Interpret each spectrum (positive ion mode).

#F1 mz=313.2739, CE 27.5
mz[57.0708]=10 C4H9+ / mz[59.0500]=4 C3H7O+ / mz[69.0706]=3 / mz[71.0863]=9 C5H11+ / mz[81.0706]=6 C6H9+ / mz[83.0863]=4 C6H11+ / mz[85.1020]=4 C6H13+ / mz[91.0549]=100 C7H7+ / mz[95.0862]=7 C7H11+ / mz[96.9650]=2 / mz[97.1018]=4 / mz[109.1018]=6 C8H13+ / mz[111.1174]=2 / mz[123.1172]=3 / mz[149.0237]=27 / mz[191.0704]=4 / mz[209.0815]=7 / mz[313.2740]=11 precursor
ID: Composition C19H37O3+; not identified further. Possibly formed in the source. Retention time: 15.3 min.

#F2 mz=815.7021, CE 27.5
mz[86.0971]=6 C5H12N+ / mz[125.0002]=2 / mz[184.0737]=100 C5H15NO4P+
ID: SM 42:1;O2, C47H95N2O6P, [M+H]+; sphingomyelin by its class-specific fragments. Only the total of carbons and double bonds is known. Retention time: 15.8 min.

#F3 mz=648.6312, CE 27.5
mz[60.0452]=2 / mz[83.0862]=2 / mz[96.9648]=5 / mz[250.2533]=10 C17H32N+ / mz[262.2534]=100 C18H32N+ / mz[264.2690]=7 C18H34N+ / mz[280.2641]=15 C18H34NO+ / mz[368.3891]=2
ID: Ion C42H82NO3+, likely [M+H]+ of C42H81NO3; structure open. Retention time: 15.8 min.

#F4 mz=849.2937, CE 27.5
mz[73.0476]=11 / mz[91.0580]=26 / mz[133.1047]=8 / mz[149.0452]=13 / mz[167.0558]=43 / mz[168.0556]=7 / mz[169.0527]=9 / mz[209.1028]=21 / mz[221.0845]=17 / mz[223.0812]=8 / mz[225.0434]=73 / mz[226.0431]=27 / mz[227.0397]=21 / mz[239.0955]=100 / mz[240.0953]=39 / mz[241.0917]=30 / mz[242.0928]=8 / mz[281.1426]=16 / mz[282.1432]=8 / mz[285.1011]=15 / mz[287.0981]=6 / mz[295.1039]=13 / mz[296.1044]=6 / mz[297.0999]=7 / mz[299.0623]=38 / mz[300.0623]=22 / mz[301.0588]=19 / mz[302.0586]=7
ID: Unknown. Retention time: 15.9 min.

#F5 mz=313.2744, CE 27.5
mz[57.0708]=12 C4H9+ / mz[59.0500]=5 C3H7O+ / mz[69.0707]=3 / mz[71.0864]=7 C5H11+ / mz[81.0706]=4 C6H9+ / mz[83.0863]=4 C6H11+ / mz[85.1020]=4 C6H13+ / mz[91.0549]=100 C7H7+ / mz[95.0862]=9 C7H11+ / mz[96.9649]=2 / mz[97.1018]=4 / mz[109.1018]=4 C8H13+ / mz[111.1173]=2 / mz[149.0237]=29 / mz[191.0707]=6 / mz[209.0815]=8 / mz[217.1957]=3 / mz[271.2274]=2 / mz[313.2745]=8 precursor
ID: Composition C19H37O3+; not identified further. Possibly formed in the source. Retention time: 16.0 min.

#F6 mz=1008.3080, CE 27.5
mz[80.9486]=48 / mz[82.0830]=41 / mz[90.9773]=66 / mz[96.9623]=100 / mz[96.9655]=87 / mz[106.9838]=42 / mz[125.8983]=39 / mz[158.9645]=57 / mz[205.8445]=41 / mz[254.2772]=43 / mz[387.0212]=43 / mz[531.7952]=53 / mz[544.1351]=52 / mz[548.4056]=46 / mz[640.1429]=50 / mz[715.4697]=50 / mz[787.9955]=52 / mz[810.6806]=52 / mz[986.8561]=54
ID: Unassigned. Retention time: 16.2 min.

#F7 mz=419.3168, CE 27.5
mz[55.0551]=6 C4H7+ / mz[57.0708]=55 C4H9+ / mz[71.0863]=100 C5H11+ / mz[80.9486]=6 / mz[85.1019]=64 C6H13+ / mz[90.9771]=7 / mz[96.9649]=12 / mz[107.0497]=71 C7H7O+ / mz[108.0843]=6 / mz[111.0446]=6 C6H7O2+ / mz[129.0551]=35 C6H9O3+ / mz[130.0584]=11 / mz[147.0654]=17 C6H11O4+ / mz[149.0237]=59 C8H5O3+ / mz[149.0599]=9 C9H9O2+ / mz[159.0768]=9 / mz[164.9210]=7 / mz[165.7915]=6 / mz[171.1021]=7 C9H15O3+ / mz[183.1017]=13 C10H15O3+ / mz[184.1054]=10 / mz[191.0709]=10 C11H11O3+ / mz[201.1126]=47 C10H17O4+ / mz[202.1158]=43 / mz[209.0815]=20 C11H13O4+ / mz[286.0850]=6 / mz[402.2216]=7 / mz[419.3145]=7 precursor
ID: Ion C26H43O4+, likely [M+H]+ of C26H42O4; structure open. Retention time: 16.6 min.
Possible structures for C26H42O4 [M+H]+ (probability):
- Diisononyl phthalate, CC(C)CCCCCCOC(=O)c1ccccc1C(=O)OCCCCCCC(C)C (0.21)
- Bis(3,5,5-trimethylhexyl) phthalate, CC(CCOC(=O)c1ccccc1C(=O)OCCC(C)CC(C)(C)C)CC(C)(C)C (0.07)
- Dinonyl phthalate, CCCCCCCCCOC(=O)c1ccccc1C(=O)OCCCCCCCCC (0.05)
- bis(4,6-dimethylheptyl) benzene-1,2-dicarboxylate, CC(C)CC(C)CCCOC(=O)c1ccccc1C(=O)OCCCC(C)CC(C)C (0.03)
- something else (0.64)

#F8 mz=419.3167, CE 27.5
mz[57.0708]=41 C4H9+ / mz[71.0863]=100 C5H11+ / mz[80.9486]=16 / mz[82.9456]=7 / mz[85.1019]=61 C6H13+ / mz[89.0602]=5 / mz[96.9651]=20 / mz[107.0498]=46 C7H7O+ / mz[111.0449]=10 C6H7O2+ / mz[129.0549]=30 C6H9O3+ / mz[130.0585]=5 / mz[147.0657]=18 C6H11O4+ / mz[149.0238]=64 C8H5O3+ / mz[159.0768]=8 / mz[164.9210]=15 / mz[181.2319]=5 / mz[183.1025]=11 C10H15O3+ / mz[184.1053]=7 / mz[191.0709]=14 C11H11O3+ / mz[197.9434]=5 / mz[201.1127]=38 C10H17O4+ / mz[202.1159]=38 / mz[209.0813]=19 C11H13O4+ / mz[222.8799]=8 / mz[330.1631]=6 / mz[355.9577]=5 / mz[375.9273]=5 / mz[419.3136]=7 precursor
ID: Ion C26H43O4+, likely [M+H]+ of C26H42O4; structure open. Retention time: 17.0 min.
Possible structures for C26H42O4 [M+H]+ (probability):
- Diisononyl phthalate, CC(C)CCCCCCOC(=O)c1ccccc1C(=O)OCCCCCCC(C)C (0.30)
- Maxacalcitol, C=C1C(=CC=C2CCCC3(C)C2CCC3C(C)OCCC(C)(C)O)CC(O)CC1O (0.19)
- Bis(3,5,5-trimethylhexyl) phthalate, CC(CCOC(=O)c1ccccc1C(=O)OCCC(C)CC(C)(C)C)CC(C)(C)C (0.05)
- 1-O-pentadecyl 2-O-(2-propan-2-ylphenyl), CCCCCCCCCCCCCCCOC(=O)C(=O)Oc1ccccc1C(C)C (0.05)
- Dinonyl phthalate, CCCCCCCCCOC(=O)c1ccccc1C(=O)OCCCCCCCCC (0.04)
- something else (0.37)

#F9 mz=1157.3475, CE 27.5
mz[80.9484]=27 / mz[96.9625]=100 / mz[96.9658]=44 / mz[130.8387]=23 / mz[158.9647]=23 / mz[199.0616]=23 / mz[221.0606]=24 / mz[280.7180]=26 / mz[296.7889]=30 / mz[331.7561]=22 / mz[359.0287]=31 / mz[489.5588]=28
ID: Not annotated. Retention time: 17.8 min.

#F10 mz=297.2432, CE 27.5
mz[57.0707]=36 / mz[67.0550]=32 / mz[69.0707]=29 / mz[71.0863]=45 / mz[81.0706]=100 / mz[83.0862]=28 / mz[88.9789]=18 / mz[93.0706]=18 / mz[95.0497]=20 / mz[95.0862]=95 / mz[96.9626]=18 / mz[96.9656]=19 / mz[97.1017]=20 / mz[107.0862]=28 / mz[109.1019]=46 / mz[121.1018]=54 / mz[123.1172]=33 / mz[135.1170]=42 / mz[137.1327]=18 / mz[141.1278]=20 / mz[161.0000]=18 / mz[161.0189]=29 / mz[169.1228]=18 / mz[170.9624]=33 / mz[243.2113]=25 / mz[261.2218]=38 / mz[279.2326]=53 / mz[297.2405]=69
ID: Not annotated. Retention time: 18.2 min.

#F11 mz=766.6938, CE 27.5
mz[57.0708]=57 C4H9+ / mz[67.0551]=26 C5H7+ / mz[69.0706]=31 C5H9+ / mz[71.0863]=61 C5H11+ / mz[81.0706]=54 C6H9+ / mz[83.0863]=51 C6H11+ / mz[85.1019]=33 C6H13+ / mz[95.0862]=86 C7H11+ / mz[96.9643]=23 / mz[97.1018]=36 C7H13+ / mz[109.1017]=58 C8H13+ / mz[111.1173]=18 C8H15+ / mz[121.1016]=25 C9H13+ / mz[123.1172]=28 C9H15+ / mz[135.1171]=22 C10H15+ / mz[137.1327]=15 C10H17+ / mz[149.1328]=9 C11H17+ / mz[183.1748]=22 C12H23O+ / mz[184.0738]=24 / mz[211.2063]=13 C14H27O+ / mz[265.2528]=16 C18H33O+ / mz[467.4104]=87 C29H55O4+ / mz[493.4257]=31 C31H57O4+ / mz[495.4417]=40 C31H59O4+ / mz[507.4420]=10 C32H59O4+ / mz[521.4575]=100 C33H61O4+ / mz[549.4890]=85 C35H65O4+ / mz[577.5214]=12 C37H69O4+ (loss of C10H23NO2)
ID: Lipid: TG 44:1 (C47H88O6, [M+NH4]+). Sum composition; the individual chains are not resolved. Retention time: 18.5 min.

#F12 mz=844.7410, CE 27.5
mz[67.0551]=35 C5H7+ / mz[69.0707]=17 C5H9+ / mz[71.0863]=15 C5H11+ / mz[79.0550]=8 C6H7+ / mz[81.0706]=65 C6H9+ / mz[83.0863]=23 C6H11+ / mz[85.1019]=11 C6H13+ / mz[93.0705]=12 C7H9+ / mz[95.0862]=59 C7H11+ / mz[97.1018]=20 C7H13+ / mz[107.0861]=9 C8H11+ / mz[109.1018]=36 C8H13+ / mz[111.1173]=10 C8H15+ / mz[121.1016]=23 C9H13+ / mz[123.1173]=25 C9H15+ / mz[133.1015]=8 C10H13+ / mz[135.1172]=17 C10H15+ / mz[137.1328]=16 C10H17+ / mz[149.1329]=9 C11H17+ / mz[161.1327]=8 C12H17+ / mz[163.1485]=7 C12H19+ / mz[211.2063]=8 C14H27O+ / mz[245.2269]=8 C18H29+ / mz[263.2375]=20 C18H31O+ / mz[545.4573]=9 C35H61O4+ / mz[547.4734]=100 C35H63O4+ / mz[573.4891]=16 C37H65O4+ / mz[599.5048]=40 C39H67O4+
ID: triacylglycerol; TG 50:4; C53H94O6; [M+NH4]+. Sum composition; the individual chains are not resolved. Retention time: 18.7 min.

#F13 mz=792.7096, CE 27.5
mz[57.0708]=50 C4H9+ / mz[67.0551]=38 C5H7+ / mz[69.0707]=28 C5H9+ / mz[71.0863]=51 C5H11+ / mz[81.0706]=77 C6H9+ / mz[83.0863]=49 C6H11+ / mz[85.1019]=36 C6H13+ / mz[93.0705]=10 C7H9+ / mz[95.0862]=98 C7H11+ / mz[96.9642]=12 / mz[97.1018]=31 C7H13+ / mz[107.0860]=11 C8H11+ / mz[109.1018]=61 C8H13+ / mz[111.1173]=15 C8H15+ / mz[121.1017]=21 C9H13+ / mz[123.1173]=37 C9H15+ / mz[135.1173]=21 C10H15+ / mz[137.1328]=18 C10H17+ / mz[149.1328]=11 C11H17+ / mz[183.1747]=17 C12H23O+ / mz[263.2376]=10 C18H31O+ / mz[493.4256]=18 C31H57O4+ / mz[495.4420]=100 C31H59O4+ / mz[519.4423]=84 C33H59O4+ / mz[521.4583]=29 C33H61O4+ / mz[547.4735]=45 C35H63O4+ / mz[549.4892]=15 C35H65O4+ / mz[575.5047]=51 C37H67O4+
ID: triacylglycerol; TG 46:2; C49H90O6; [M+NH4]+. Retention time: 18.8 min.

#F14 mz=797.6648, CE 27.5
mz[57.0708]=7 C4H9+ / mz[67.0551]=5 C5H7+ / mz[69.0707]=5 C5H9+ / mz[71.0864]=9 C5H11+ / mz[81.0706]=10 C6H9+ / mz[83.0863]=7 C6H11+ / mz[85.1019]=4 C6H13+ / mz[95.0862]=14 C7H11+ / mz[96.9648]=4 / mz[97.1019]=5 C7H13+ / mz[109.1017]=8 C8H13+ / mz[121.1017]=5 C9H13+ / mz[123.1174]=5 C9H15+ / mz[493.4279]=3 C31H57O4+ / mz[495.4420]=8 C31H59O4+ / mz[515.4100]=3 / mz[517.4234]=6 C31H58NaO4+ / mz[519.4399]=7 C31H60NaO4+ / mz[521.4582]=5 C33H61O4+ / mz[523.4739]=4 C33H63O4+ / mz[524.4761]=3 / mz[541.4235]=12 C33H58NaO4+ / mz[543.4395]=8 C33H60NaO4+ / mz[547.4731]=6 / mz[569.4562]=6 C35H62NaO4+ / mz[575.5071]=7 / mz[597.4858]=6 C37H66NaO4+ / mz[797.6642]=100 precursor
ID: Ion C49H90NaO6+, likely [M+Na]+ of C49H90O6; structure open. Likely class: Glycerolipids. Retention time: 18.8 min.

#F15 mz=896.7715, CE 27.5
mz[67.0551]=72 C5H7+ / mz[69.0707]=37 C5H9+ / mz[79.0550]=23 C6H7+ / mz[81.0707]=100 C6H9+ / mz[83.0863]=41 C6H11+ / mz[93.0706]=36 C7H9+ / mz[95.0862]=97 C7H11+ / mz[97.1019]=31 C7H13+ / mz[105.0705]=15 C8H9+ / mz[107.0861]=30 C8H11+ / mz[109.1017]=57 C8H13+ / mz[119.0861]=15 C9H11+ / mz[121.1017]=56 C9H13+ / mz[123.1173]=37 C9H15+ / mz[133.1016]=24 C10H13+ / mz[135.1172]=49 C10H15+ / mz[137.1329]=16 C10H17+ / mz[147.1172]=20 C11H15+ / mz[149.1329]=31 C11H17+ / mz[161.1329]=17 C12H17+ / mz[163.1486]=21 C12H19+ / mz[226.9521]=24 / mz[261.2219]=23 C18H29O+ / mz[263.2374]=19 C18H31O+ / mz[265.2533]=18 C18H33O+ / mz[597.4893]=56 C39H65O4+ / mz[599.5049]=89 C39H67O4+ / mz[601.5205]=71 C39H69O4+
ID: triacylglycerol; TG 54:6; C57H98O6; [M+NH4]+. Retention time: 19.0 min.

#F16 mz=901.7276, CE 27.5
mz[67.0551]=6 C5H7+ / mz[69.0707]=4 C5H9+ / mz[79.0550]=2 C6H7+ / mz[81.0706]=11 C6H9+ / mz[83.0863]=3 C6H11+ / mz[90.9773]=2 / mz[93.0706]=4 C7H9+ / mz[95.0861]=9 C7H11+ / mz[96.9635]=2 / mz[97.1019]=2 C7H13+ / mz[107.0859]=3 C8H11+ / mz[109.1017]=5 C8H13+ / mz[111.1175]=2 C8H15+ / mz[119.0861]=2 C9H11+ / mz[121.1016]=6 C9H13+ / mz[123.1173]=3 C9H15+ / mz[135.1172]=4 C10H15+ / mz[149.1332]=2 C11H17+ / mz[163.1489]=2 C12H19+ / mz[265.2538]=2 C18H33O+ / mz[301.2151]=2 C18H30NaO2+ / mz[597.4900]=9 C39H65O4+ / mz[599.5049]=12 C39H67O4+ / mz[601.5198]=9 / mz[619.4708]=18 C39H64NaO4+ / mz[621.4865]=18 C39H66NaO4+ / mz[623.5020]=15 C39H68NaO4+ / mz[901.7269]=100 precursor
ID: Ion C57H98NaO6+, likely [M+Na]+ of C57H98O6; structure open. Likely class: Glycerolipids. Retention time: 19.0 min.

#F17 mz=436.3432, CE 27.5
mz[57.0707]=27 C4H9+ / mz[71.0863]=31 C5H11+ / mz[80.9485]=8 / mz[82.0837]=5 / mz[89.0605]=15 / mz[96.9225]=42 / mz[96.9621]=29 / mz[96.9656]=27 / mz[106.9509]=8 / mz[149.0237]=100 C8H5O3+ / mz[164.9209]=61 / mz[167.0341]=24 C8H7O4+ / mz[191.0706]=22 C11H11O3+ / mz[209.0814]=23 C11H13O4+ / mz[232.9083]=49 / mz[283.2431]=6 / mz[295.3268]=7 / mz[300.8957]=10 / mz[313.2105]=6 / mz[353.9713]=6
ID: Composition C26H46NO4+; not identified further. Another ion of the same compound would help confirm this. Retention time: 19.0 min.

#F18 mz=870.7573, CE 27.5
mz[67.0551]=46 C5H7+ / mz[69.0707]=28 C5H9+ / mz[71.0864]=32 C5H11+ / mz[79.0550]=19 C6H7+ / mz[81.0706]=84 C6H9+ / mz[83.0862]=41 C6H11+ / mz[85.1019]=22 C6H13+ / mz[93.0706]=26 C7H9+ / mz[95.0862]=100 C7H11+ / mz[97.1019]=24 C7H13+ / mz[107.0861]=33 C8H11+ / mz[109.1017]=60 C8H13+ / mz[119.0859]=15 C9H11+ / mz[121.1017]=52 C9H13+ / mz[123.1174]=33 C9H15+ / mz[133.1016]=16 C10H13+ / mz[135.1172]=40 C10H15+ / mz[147.1171]=16 C11H15+ / mz[149.1329]=24 C11H17+ / mz[161.1329]=17 C12H17+ / mz[163.1486]=16 C12H19+ / mz[261.2218]=29 C18H29O+ / mz[263.2376]=16 C18H31O+ / mz[571.4733]=15 C37H63O4+ / mz[573.4894]=61 C37H65O4+ / mz[575.5046]=69 C37H67O4+ / mz[597.4886]=50 C39H65O4+ / mz[599.5049]=23 C39H67O4+
ID: triacylglycerol; TG 52:5; C55H96O6; [M+NH4]+. Retention time: 19.0 min.

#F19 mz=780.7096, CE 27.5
mz[57.0708]=54 C4H9+ / mz[67.0551]=29 C5H7+ / mz[69.0707]=46 C5H9+ / mz[71.0864]=48 C5H11+ / mz[81.0706]=82 C6H9+ / mz[83.0863]=60 C6H11+ / mz[85.1019]=43 C6H13+ / mz[95.0862]=100 C7H11+ / mz[96.9645]=18 / mz[97.1019]=35 C7H13+ / mz[107.0861]=13 C8H11+ / mz[109.1017]=69 C8H13+ / mz[111.0809]=16 C7H11O+ / mz[111.1173]=22 C8H15+ / mz[121.1016]=36 C9H13+ / mz[123.1172]=48 C9H15+ / mz[135.1172]=28 C10H15+ / mz[137.1328]=17 C10H17+ / mz[299.2588]=19 C18H35O3+ / mz[481.4272]=33 C30H57O4+ / mz[507.4418]=36 C32H59O4+ / mz[509.4572]=69 C32H61O4+ / mz[521.4592]=48 C33H61O4+ / mz[523.4737]=19 C33H63O4+ / mz[535.4731]=53 C34H63O4+ / mz[537.4885]=15 C34H65O4+ / mz[549.4891]=16 C35H65O4+ / mz[563.5059]=17 C36H67O4+
ID: [M+NH4]+ of TG 45:1, C48H90O6 (rule-based lipid annotation). Retention time: 19.2 min.

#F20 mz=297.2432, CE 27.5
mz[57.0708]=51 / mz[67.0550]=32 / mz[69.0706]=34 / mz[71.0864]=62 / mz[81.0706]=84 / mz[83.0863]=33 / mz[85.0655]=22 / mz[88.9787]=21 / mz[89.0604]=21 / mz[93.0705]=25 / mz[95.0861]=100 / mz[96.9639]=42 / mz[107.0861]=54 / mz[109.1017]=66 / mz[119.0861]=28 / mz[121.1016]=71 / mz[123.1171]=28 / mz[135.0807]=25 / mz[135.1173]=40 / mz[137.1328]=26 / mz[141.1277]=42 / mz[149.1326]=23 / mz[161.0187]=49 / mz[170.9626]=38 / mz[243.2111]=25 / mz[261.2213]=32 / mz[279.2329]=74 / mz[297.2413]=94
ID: No confident match or formula. Retention time: 19.2 min.

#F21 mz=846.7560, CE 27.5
mz[67.0551]=42 C5H7+ / mz[69.0707]=29 C5H9+ / mz[71.0863]=30 C5H11+ / mz[81.0706]=78 C6H9+ / mz[83.0862]=42 C6H11+ / mz[85.1019]=20 C6H13+ / mz[93.0705]=14 C7H9+ / mz[95.0862]=91 C7H11+ / mz[97.1018]=32 C7H13+ / mz[107.0861]=13 C8H11+ / mz[109.1017]=52 C8H13+ / mz[111.1173]=16 C8H15+ / mz[121.1016]=32 C9H13+ / mz[123.1173]=36 C9H15+ / mz[135.1172]=29 C10H15+ / mz[137.1328]=20 C10H17+ / mz[149.1328]=16 C11H17+ / mz[163.1484]=9 C12H19+ / mz[219.2112]=8 C16H27+ / mz[237.2217]=17 C16H29O+ / mz[245.2269]=8 C18H29+ / mz[263.2374]=20 C18H31O+ / mz[265.2531]=10 C18H33O+ / mz[547.4733]=42 C35H63O4+ / mz[549.4890]=100 C35H65O4+ / mz[573.4890]=62 C37H65O4+ / mz[575.5046]=61 C37H67O4+ / mz[601.5203]=31 C39H69O4+
ID: Lipid: TG 50:3 (C53H96O6, [M+NH4]+). Only the total of carbons and double bonds is known. Retention time: 19.8 min.

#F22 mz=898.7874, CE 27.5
mz[67.0551]=47 C5H7+ / mz[69.0707]=26 C5H9+ / mz[79.0550]=12 C6H7+ / mz[81.0706]=75 C6H9+ / mz[83.0863]=34 C6H11+ / mz[93.0705]=20 C7H9+ / mz[95.0862]=74 C7H11+ / mz[97.1018]=24 C7H13+ / mz[107.0861]=16 C8H11+ / mz[109.1017]=43 C8H13+ / mz[111.1173]=11 C8H15+ / mz[121.1016]=34 C9H13+ / mz[123.1172]=25 C9H15+ / mz[133.1015]=11 C10H13+ / mz[135.1171]=28 C10H15+ / mz[137.1328]=12 C10H17+ / mz[147.1171]=10 C11H15+ / mz[149.1328]=19 C11H17+ / mz[151.1484]=8 C11H19+ / mz[161.1328]=11 C12H17+ / mz[163.1484]=12 C12H19+ / mz[175.1485]=8 C13H19+ / mz[245.2268]=9 C18H29+ / mz[263.2374]=19 C18H31O+ / mz[265.2531]=18 C18H33O+ / mz[599.5047]=63 C39H67O4+ / mz[601.5204]=100 C39H69O4+ / mz[603.5361]=11 C39H71O4+
ID: triacylglycerol; TG 54:5; C57H100O6; [M+NH4]+. Sum composition; the individual chains are not resolved. Retention time: 19.8 min.

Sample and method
Organism or sample type: Homo sapiens
MS platform: Thermo Q Exactive Orbitrap
Sample: clinical group: healthy; material: adipose tissue; extract: acetonitrile phase (polar lipids); extraction phase: ACN; sample source: Abdominal WAT; chromatography: Reversed phase; Thermo Accucore C18 (150 x 2.1mm,2.6um)
Study: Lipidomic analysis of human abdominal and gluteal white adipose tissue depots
